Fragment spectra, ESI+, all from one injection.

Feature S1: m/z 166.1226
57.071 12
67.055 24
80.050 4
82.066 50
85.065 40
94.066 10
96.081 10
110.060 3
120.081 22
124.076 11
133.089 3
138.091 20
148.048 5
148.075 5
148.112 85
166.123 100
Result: The ion is C10H16NO+. Estimated probability 1.00. Observed at 120 s.
Peaks: 57.071: C4H9+ | 67.055: C5H7+ (C5H9NO lost) | 80.050: C5H6N+ (C5H10O lost) | 82.066: C5H8N+ (C5H8O lost) | 85.065: C5H9O+ (C5H7N lost) | 94.066: C6H8N+ (C4H8O lost) | 96.081: C6H10N+ (C4H6O lost) | 120.081: C8H10N+ (C2H6O lost) | 124.076: C7H10NO+ (C3H6 lost) | 138.091: C8H12NO+ (C2H4 lost) | 148.112: C10H14N+ (H2O lost) | 166.123: C10H16NO+ (precursor)

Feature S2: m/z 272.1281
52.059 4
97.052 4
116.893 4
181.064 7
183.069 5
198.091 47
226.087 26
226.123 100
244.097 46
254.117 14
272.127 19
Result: Ion C16H18NO3+, likely [M+H]+ of C16H17NO3; structure open. Estimated probability 0.87. Observed at 112 s.
Peaks: 198.091: C13H12NO+ (C3H6O2 lost) | 226.087: C14H12NO2+ (C2H6O lost) | 226.123: C15H16NO+ (CH2O2 lost) | 244.097: C14H14NO3+ (C2H4 lost) | 254.117: C16H16NO2+ (H2O lost) | 272.127: C16H18NO3+ (precursor)

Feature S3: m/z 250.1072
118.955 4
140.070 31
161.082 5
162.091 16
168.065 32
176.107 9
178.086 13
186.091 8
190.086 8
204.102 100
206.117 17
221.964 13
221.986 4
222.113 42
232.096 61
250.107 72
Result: The ion is C13H16NO4+. Estimated probability 1.00. Observed at 121 s.
Peaks: 140.070: C7H10NO2+ | 162.091: C10H12NO+ (C3H4O3 lost) | 168.065: C8H10NO3+ (C5H6O lost) | 176.107: C11H14NO+ (C2H2O3 lost) | 178.086: C10H12NO2+ (C3H4O2 lost) | 186.091: C12H12NO+ (CH2O2 + H2O lost) | 190.086: C11H12NO2+ (C2H4O2 lost) | 204.102: C12H14NO2+ (CH2O2 lost) | 206.117: C12H16NO2+ (CO2 lost) | 222.113: C12H16NO3+ (CO lost) | 232.096: C13H14NO3+ (H2O lost) | 250.107: C13H16NO4+ (precursor)

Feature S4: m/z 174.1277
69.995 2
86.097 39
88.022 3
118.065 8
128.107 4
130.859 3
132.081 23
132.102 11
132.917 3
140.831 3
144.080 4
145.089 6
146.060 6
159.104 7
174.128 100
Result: The ion is C12H16N+. Estimated probability 1.00. Observed at 94 s.
Candidates for C12H15N [M+H]+, with the chance of each: 2,2,4-Trimethyl-1,2-dihydroquinoline, CC1=CC(C)(C)Nc2ccccc21, p=0.35 | not listed, p=0.65
Peaks: 86.097: C5H12N+ (C7H4 lost) | 118.065: C8H8N+ (C4H8 lost) | 132.081: C9H10N+ (C3H6 lost) | 145.089: C10H11N+• | 159.104: C11H13N+• | 174.128: C12H16N+ (precursor)

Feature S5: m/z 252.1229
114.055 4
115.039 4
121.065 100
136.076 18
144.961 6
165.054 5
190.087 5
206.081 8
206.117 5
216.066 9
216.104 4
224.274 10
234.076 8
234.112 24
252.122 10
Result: Ion C13H18NO4+, likely [M+H]+ of C13H17NO4; structure open. Estimated probability 0.96. Observed at 111 s.
Candidates for C13H17NO4 [M+H]+, with the chance of each: 5-[2-(4-hydroxyphenyl)ethylamino]-5-oxopentanoic acid, O=C(O)CCCC(=O)NCCc1ccc(O)cc1 (in silico), p=0.20 | not listed, p=0.80
Peaks: 114.055: C5H8NO2+ | 121.065: C8H9O+ | 136.076: C8H10NO+ | 165.054: C9H9O3+ (C4H9NO lost) | 190.087: C11H12NO2+ (C2H6O2 lost) | 206.081: C11H12NO3+ (C2H6O lost) | 234.112: C13H16NO3+ (H2O lost) | 252.122: C13H18NO4+ (precursor)

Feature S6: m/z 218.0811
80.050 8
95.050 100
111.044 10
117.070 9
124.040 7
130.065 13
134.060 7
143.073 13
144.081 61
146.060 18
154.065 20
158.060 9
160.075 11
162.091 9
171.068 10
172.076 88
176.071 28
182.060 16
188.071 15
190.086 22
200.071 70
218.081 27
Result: The ion is C12H12NO3+. Estimated probability 0.99. Observed at 117 s.
Candidates for C12H13NO4 [M+H-H2O]+, with the chance of each: O=Cc1ccc(CO)n1Cc1ccc(CO)o1, p=0.30 | not listed, p=0.70
Peaks: 80.050: C5H6N+ | 95.050: C6H7O+ | 111.044: C6H7O2+ | 117.070: C9H9+ | 124.040: C6H6NO2+ (C6H6O lost) | 130.065: C9H8N+ (C3H4O3 lost) | 134.060: C8H8NO+ (C4H4O2 lost) | 143.073: C10H9N+• | 144.081: C10H10N+ (C2H2O3 lost) | 146.060: C9H8NO+ (C3H4O2 lost) | 154.065: C11H8N+ (CH2O2 + H2O lost) | 158.060: C10H8NO+ (C2H4O2 lost) | 160.075: C10H10NO+ (C2H2O2 lost) | 162.091: C10H12NO+ (C2O2 lost) | 172.076: C11H10NO+ (CH2O2 lost) | 176.071: C10H10NO2+ (C2H2O lost) | 182.060: C12H8NO+ (2 H2O lost) | 188.071: C11H10NO2+ (CH2O lost) | 190.086: C11H12NO2+ (CO lost) | 200.071: C12H10NO2+ (H2O lost) | 218.081: C12H12NO3+ (precursor)

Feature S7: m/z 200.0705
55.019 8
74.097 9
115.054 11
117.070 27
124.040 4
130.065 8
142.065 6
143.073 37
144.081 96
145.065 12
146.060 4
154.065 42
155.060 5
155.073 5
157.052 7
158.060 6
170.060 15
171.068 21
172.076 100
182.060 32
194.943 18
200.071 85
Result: The ion is C12H10NO2+. Estimated probability 1.00. Possibly an in-source product of S6. Observed at 119 s.
Peaks: 55.019: C3H3O+ | 115.054: C9H7+ (C3H3NO2 lost) | 117.070: C9H9+ (C3HNO2 lost) | 130.065: C9H8N+ (C3H2O2 lost) | 142.065: C10H8N+ (C2H2O2 lost) | 143.073: C10H9N+• | 144.081: C10H10N+ (C2O2 lost) | 145.065: C10H9O+ (C2HNO lost) | 146.060: C9H8NO+ (C3H2O lost) | 154.065: C11H8N+ (CH2O2 lost) | 158.060: C10H8NO+ (C2H2O lost) | 170.060: C11H8NO+ (CH2O lost) | 171.068: C11H9NO+• | 172.076: C11H10NO+ (CO lost) | 182.060: C12H8NO+ (H2O lost) | 200.071: C12H10NO2+ (precursor)

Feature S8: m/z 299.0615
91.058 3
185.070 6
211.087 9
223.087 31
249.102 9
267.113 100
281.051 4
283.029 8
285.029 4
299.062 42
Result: No confident match or formula. Observed at 116 s.

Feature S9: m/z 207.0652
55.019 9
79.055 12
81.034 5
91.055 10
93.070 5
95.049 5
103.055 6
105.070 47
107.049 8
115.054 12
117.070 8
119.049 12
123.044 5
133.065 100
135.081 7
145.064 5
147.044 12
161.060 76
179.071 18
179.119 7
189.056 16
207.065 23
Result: Level 3: related to the [M+H-H2O]+ ion of Sinapyl alcohol, COc1cc(C=CCO)cc(OC)c1O, with +O -H2 (+13.9793 Da). Ion formula C11H11O4+. The link is tentative. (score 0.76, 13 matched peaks). Observed at 109 s.
Peaks: 55.019: C3H3O+ | 79.055: C6H7+ | 91.055: C7H7+ | 93.070: C7H9+ | 95.049: C6H7O+ | 103.055: C8H7+ | 105.070: C8H9+ | 107.049: C7H7O+ | 115.054: C9H7+ (C2H4O4 lost) | 119.049: C8H7O+ (C3H4O3 lost) | 123.044: C7H7O2+ (C4H4O2 lost) | 133.065: C9H9O+ (C2H2O3 lost) | 135.081: C9H11O+ (C2O3 lost) | 145.064: C10H9O+ (CH2O3 lost) | 147.044: C9H7O2+ (C2H4O2 lost) | 161.060: C10H9O2+ (CH2O2 lost) | 179.071: C10H11O3+ (CO lost) | 207.065: C11H11O4+ (precursor)

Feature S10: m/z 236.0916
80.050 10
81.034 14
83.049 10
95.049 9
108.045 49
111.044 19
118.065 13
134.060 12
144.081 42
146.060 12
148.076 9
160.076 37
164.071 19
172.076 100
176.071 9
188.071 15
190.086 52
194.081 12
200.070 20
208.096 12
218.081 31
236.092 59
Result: The ion is C12H14NO4+. Estimated probability 0.99. Observed at 106 s.
Peaks: 80.050: C5H6N+ | 81.034: C5H5O+ | 83.049: C5H7O+ | 95.049: C6H7O+ | 108.045: C6H6NO+ | 111.044: C6H7O2+ | 118.065: C8H8N+ | 134.060: C8H8NO+ | 144.081: C10H10N+ (C2H4O4 lost) | 146.060: C9H8NO+ (C3H6O3 lost) | 148.076: C9H10NO+ (C3H4O3 lost) | 160.076: C10H10NO+ (C2H4O3 lost) | 164.071: C9H10NO2+ (C3H4O2 lost) | 172.076: C11H10NO+ (CH2O2 + H2O lost) | 176.071: C10H10NO2+ (C2H4O2 lost) | 188.071: C11H10NO2+ (CH4O2 lost) | 190.086: C11H12NO2+ (CH2O2 lost) | 194.081: C10H12NO3+ (C2H2O lost) | 200.070: C12H10NO2+ (2 H2O lost) | 208.096: C11H14NO3+ (CO lost) | 218.081: C12H12NO3+ (H2O lost) | 236.092: C12H14NO4+ (precursor)

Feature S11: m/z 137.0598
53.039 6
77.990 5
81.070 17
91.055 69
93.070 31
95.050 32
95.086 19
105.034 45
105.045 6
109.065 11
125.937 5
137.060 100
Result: The ion is C8H9O2+. Likely class: Benzene and substituted derivatives. Estimated probability 1.00. Observed at 109 s.
Peaks: 53.039: C4H5+ (C4H4O2 lost) | 81.070: C6H9+ (C2O2 lost) | 91.055: C7H7+ (CH2O2 lost) | 93.070: C7H9+ (CO2 lost) | 95.050: C6H7O+ (C2H2O lost) | 105.034: C7H5O+ (CH4O lost) | 109.065: C7H9O+ (CO lost) | 137.060: C8H9O2+ (precursor)

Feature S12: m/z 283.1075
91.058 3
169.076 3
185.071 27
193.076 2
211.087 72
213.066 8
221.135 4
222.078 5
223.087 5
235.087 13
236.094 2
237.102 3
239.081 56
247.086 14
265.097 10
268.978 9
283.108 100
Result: The ion is C16H15N2O3+. Estimated probability 1.00. Observed at 115 s.
Peaks: 169.076: C11H9N2+ | 185.071: C11H9N2O+ (C5H6O2 lost) | 211.087: C13H11N2O+ (C3H4O2 lost) | 213.066: C12H9N2O2+ (C4H6O lost) | 223.087: C14H11N2O+ (C2H4O2 lost) | 235.087: C15H11N2O+ (CH4O2 lost) | 237.102: C15H13N2O+ (CH2O2 lost) | 239.081: C14H11N2O2+ (C2H4O lost) | 247.086: C16H11N2O+ (2 H2O lost) | 265.097: C16H13N2O2+ (H2O lost) | 283.108: C16H15N2O3+ (precursor)

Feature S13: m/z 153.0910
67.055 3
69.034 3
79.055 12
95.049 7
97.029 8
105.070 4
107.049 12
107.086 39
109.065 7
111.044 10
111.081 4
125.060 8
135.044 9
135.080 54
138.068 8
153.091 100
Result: The ion is C9H13O2+. Estimated probability 1.00. Observed at 116 s.
Peaks: 67.055: C5H7+ (C4H6O2 lost) | 69.034: C4H5O+ (C5H8O lost) | 79.055: C6H7+ (C3H6O2 lost) | 95.049: C6H7O+ (C3H6O lost) | 97.029: C5H5O2+ (C4H8 lost) | 105.070: C8H9+ (CH4O2 lost) | 107.049: C7H7O+ (C2H6O lost) | 107.086: C8H11+ (CH2O2 lost) | 109.065: C7H9O+ (C2H4O lost) | 111.044: C6H7O2+ (C3H6 lost) | 111.081: C7H11O+ (C2H2O lost) | 125.060: C7H9O2+ (C2H4 lost) | 135.080: C9H11O+ (H2O lost) | 138.068: C8H10O2+• | 153.091: C9H13O2+ (precursor)

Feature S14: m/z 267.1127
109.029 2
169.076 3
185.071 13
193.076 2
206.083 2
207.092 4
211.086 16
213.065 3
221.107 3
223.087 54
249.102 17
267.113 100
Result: The ion is C16H15N2O2+. Estimated probability 1.00. Observed at 121 s.
Peaks: 169.076: C11H9N2+ (C5H6O2 lost) | 185.071: C11H9N2O+ (C5H6O lost) | 193.076: C13H9N2+ (C3H6O2 lost) | 207.092: C14H11N2+ (C2H4O2 lost) | 211.086: C13H11N2O+ (C3H4O lost) | 221.107: C15H13N2+ (CH2O2 lost) | 223.087: C14H11N2O+ (C2H4O lost) | 249.102: C16H13N2O+ (H2O lost) | 267.113: C16H15N2O2+ (precursor)

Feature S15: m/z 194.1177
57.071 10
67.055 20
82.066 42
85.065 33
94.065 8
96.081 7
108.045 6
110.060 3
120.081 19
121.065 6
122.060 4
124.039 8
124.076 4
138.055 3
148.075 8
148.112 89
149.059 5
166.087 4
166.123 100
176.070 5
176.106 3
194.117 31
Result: The ion is C11H16NO2+. Estimated probability 0.99. Observed at 110 s.
Peaks: 57.071: C4H9+ | 67.055: C5H7+ | 82.066: C5H8N+ | 85.065: C5H9O+ | 94.065: C6H8N+ | 96.081: C6H10N+ (C5H6O2 lost) | 108.045: C6H6NO+ (C5H10O lost) | 120.081: C8H10N+ (C3H6O2 lost) | 121.065: C8H9O+ (C3H7NO lost) | 122.060: C7H8NO+ (C4H8O lost) | 124.039: C6H6NO2+ (C5H10 lost) | 148.075: C9H10NO+ (C2H6O lost) | 148.112: C10H14N+ (CH2O2 lost) | 149.059: C9H9O2+ (C2H7N lost) | 166.123: C10H16NO+ (CO lost) | 194.117: C11H16NO2+ (precursor)

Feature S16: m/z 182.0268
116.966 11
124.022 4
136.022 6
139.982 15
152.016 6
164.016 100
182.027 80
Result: Ion C8H8NO2S+, likely [M+H]+ of C8H7NO2S; structure open. Estimated probability 0.89. Observed at 116 s.
Candidates for C8H7NO2S [M+H]+, with the chance of each: OCc1ccc(-c2nccs2)o1 (in silico), p=0.21 | not listed, p=0.79
Peaks: 136.022: C7H6NS+ (CH2O2 lost) | 152.016: C7H6NOS+ (CH2O lost) | 164.016: C8H6NOS+ (H2O lost) | 182.027: C8H8NO2S+ (precursor)

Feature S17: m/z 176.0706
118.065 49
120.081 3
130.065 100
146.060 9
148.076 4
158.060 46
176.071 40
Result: The ion is C10H10NO2+. May be an in-source fragment. Estimated probability 1.00. Observed at 118 s.
Peaks: 118.065: C8H8N+ (C2H2O2 lost) | 130.065: C9H8N+ (CH2O2 lost) | 146.060: C9H8NO+ (CH2O lost) | 158.060: C10H8NO+ (H2O lost) | 176.071: C10H10NO2+ (precursor)

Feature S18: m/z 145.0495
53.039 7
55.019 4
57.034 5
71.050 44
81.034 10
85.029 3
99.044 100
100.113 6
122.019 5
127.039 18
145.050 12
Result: The ion is C6H9O4+. May be an in-source fragment. Estimated probability 1.00. Observed at 119 s.
Peaks: 53.039: C4H5+ (C2H4O4 lost) | 57.034: C3H5O+ (C3H4O3 lost) | 71.050: C4H7O+ (C2H2O3 lost) | 81.034: C5H5O+ (CH2O2 + H2O lost) | 99.044: C5H7O2+ (CH2O2 lost) | 127.039: C6H7O3+ (H2O lost) | 145.050: C6H9O4+ (precursor)

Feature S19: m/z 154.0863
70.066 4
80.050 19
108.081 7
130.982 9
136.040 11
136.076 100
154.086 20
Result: Ion C8H12NO2+, likely [M+H]+ of C8H11NO2; structure open. Estimated probability 0.82. Observed at 108 s.
Candidates for C8H11NO2 [M+H]+, with the chance of each: 1-[5-(hydroxymethyl)-1H-pyrrol-2-yl]propan-1-one, CCC(=O)c1ccc(CO)[nH]1, p=0.07 | 4-(1H-pyrrol-2-yl)butanoic acid, O=C(O)CCCc1ccc[nH]1, p=0.04 | not listed, p=0.89
Peaks: 80.050: C5H6N+ (C3H6O2 lost) | 108.081: C7H10N+ (CH2O2 lost) | 136.076: C8H10NO+ (H2O lost) | 154.086: C8H12NO2+ (precursor)

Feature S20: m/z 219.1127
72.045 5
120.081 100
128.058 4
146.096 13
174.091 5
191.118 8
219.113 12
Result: The ion is C12H15N2O2+. Likely class: Carboxylic acids and derivatives. Estimated probability 1.00. Observed at 98 s.
Candidates for C12H14N2O2 [M+H]+, with the chance of each: Cyclo(L-Phe-Ala), CC1NC(=O)C(Cc2ccccc2)NC1=O, p=0.46 | not listed, p=0.54
Peaks: 72.045: C3H6NO+ | 120.081: C8H10N+ (C4H5NO2 lost) | 146.096: C10H12N+ (C2H3NO2 lost) | 174.091: C11H12NO+ (CH3NO lost) | 191.118: C11H15N2O+ (CO lost) | 219.113: C12H15N2O2+ (precursor)

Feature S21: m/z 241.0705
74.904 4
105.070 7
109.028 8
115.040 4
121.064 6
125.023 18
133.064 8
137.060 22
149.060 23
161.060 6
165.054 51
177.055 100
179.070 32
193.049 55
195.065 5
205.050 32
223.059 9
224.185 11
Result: Ion C11H13O6+, likely [M+H]+ of C11H12O6; structure open. Estimated probability 0.95. Observed at 118 s.
Peaks: 105.070: C8H9+ | 109.028: C6H5O2+ | 115.040: C5H7O3+ | 121.064: C8H9O+ | 125.023: C6H5O3+ | 133.064: C9H9O+ | 137.060: C8H9O2+ | 149.060: C9H9O2+ (C2H4O4 lost) | 161.060: C10H9O2+ (CH4O4 lost) | 165.054: C9H9O3+ (C2H4O3 lost) | 177.055: C10H9O3+ (CH2O2 + H2O lost) | 179.070: C10H11O3+ (CH2O3 lost) | 193.049: C10H9O4+ (CH4O2 lost) | 195.065: C10H11O4+ (CH2O2 lost) | 205.050: C11H9O4+ (2 H2O lost)

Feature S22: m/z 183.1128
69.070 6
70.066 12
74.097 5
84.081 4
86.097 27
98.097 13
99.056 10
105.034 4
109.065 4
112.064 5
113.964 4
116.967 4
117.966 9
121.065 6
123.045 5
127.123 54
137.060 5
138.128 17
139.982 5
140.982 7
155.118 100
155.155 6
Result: The ion is C9H15N2O2+. Likely class: Carboxylic acids and derivatives. Estimated probability 0.97. Observed at 100 s.
Candidates for C9H14N2O2 [M+H]+, with the chance of each: Cyclo(dehydroala-Leu), C=C1NC(=O)C(CC(C)C)NC1=O, p=0.22 | Cyclo-(dehydroAla-Ile), C=C1NC(=O)C(C(C)CC)NC1=O, p=0.04 | not listed, p=0.74
Peaks: 69.070: C5H9+ | 70.066: C4H8N+ | 74.097: C4H12N+ | 84.081: C5H10N+ (C4H5NO2 lost) | 86.097: C5H12N+ (C4H3NO2 lost) | 98.097: C6H12N+ (C3H3NO2 lost) | 99.056: C4H7N2O+ (C5H8O lost) | 109.065: C7H9O+ (C2H6N2O lost) | 121.065: C8H9O+ (CH6N2O lost) | 123.045: C7H7O2+ (C2H8N2 lost) | 127.123: C7H15N2+ (C2O2 lost) | 137.060: C8H9O2+ (CH6N2 lost) | 155.118: C8H15N2O+ (CO lost)

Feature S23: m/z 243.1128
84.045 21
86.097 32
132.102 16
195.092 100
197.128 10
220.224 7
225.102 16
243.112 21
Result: Ion C14H15N2O2+, likely [M+H]+ of C14H14N2O2; structure open. Estimated probability 0.98. Observed at 96 s.
Candidates for C14H14N2O2 [M+H]+, with the chance of each: Fusarindole C, OCCC(O)c1nccc2c1[nH]c1ccccc12, p=0.48 | [3-(hydroxymethyl)-9-methylpyrido[3,4-b]indol-4-yl]methanol, Cn1c2ccccc2c2c(CO)c(CO)ncc21, p=0.03 | not listed, p=0.49
Peaks: 84.045: C4H6NO+ | 195.092: C13H11N2+ (CH4O2 lost) | 225.102: C14H13N2O+ (H2O lost) | 243.112: C14H15N2O2+ (precursor)

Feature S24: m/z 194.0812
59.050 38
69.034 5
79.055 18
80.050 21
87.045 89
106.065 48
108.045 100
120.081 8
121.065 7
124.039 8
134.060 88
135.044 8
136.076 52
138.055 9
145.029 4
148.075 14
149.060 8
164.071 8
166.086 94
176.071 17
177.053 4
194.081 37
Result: The ion is C10H12NO3+. Estimated probability 0.99. Observed at 96 s.
Peaks: 59.050: C3H7O+ | 69.034: C4H5O+ | 79.055: C6H7+ | 80.050: C5H6N+ | 87.045: C4H7O2+ | 106.065: C7H8N+ (C3H4O3 lost) | 108.045: C6H6NO+ (C4H6O2 lost) | 120.081: C8H10N+ (C2H2O3 lost) | 121.065: C8H9O+ (C2H3NO2 lost) | 124.039: C6H6NO2+ (C4H6O lost) | 134.060: C8H8NO+ (C2H4O2 lost) | 135.044: C8H7O2+ (C2H5NO lost) | 136.076: C8H10NO+ (C2H2O2 lost) | 138.055: C7H8NO2+ (C3H4O lost) | 145.029: C9H5O2+ (CH7NO lost) | 148.075: C9H10NO+ (CH2O2 lost) | 149.060: C9H9O2+ (CH3NO lost) | 164.071: C9H10NO2+ (CH2O lost) | 166.086: C9H12NO2+ (CO lost) | 176.071: C10H10NO2+ (H2O lost) | 194.081: C10H12NO3+ (precursor)

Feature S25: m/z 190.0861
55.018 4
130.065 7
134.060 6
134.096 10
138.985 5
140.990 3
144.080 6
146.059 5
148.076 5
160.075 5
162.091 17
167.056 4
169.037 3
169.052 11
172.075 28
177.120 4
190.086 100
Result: The ion is C11H12NO2+. May be an in-source fragment. Estimated probability 1.00. Observed at 104 s.
Peaks: 55.018: C3H3O+ | 130.065: C9H8N+ (C2H4O2 lost) | 134.060: C8H8NO+ (C3H4O lost) | 134.096: C9H12N+ (C2O2 lost) | 144.080: C10H10N+ (CH2O2 lost) | 148.076: C9H10NO+ (C2H2O lost) | 162.091: C10H12NO+ (CO lost) | 172.075: C11H10NO+ (H2O lost) | 190.086: C11H12NO2+ (precursor)

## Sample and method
Organisms in the study include: Botrytis cinerea, Bacillus subtilis
Mass spectrometer: Q Exactive HF
Method: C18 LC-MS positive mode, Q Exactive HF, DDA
Study: Botrytis-Bacillus - Interaction
Repository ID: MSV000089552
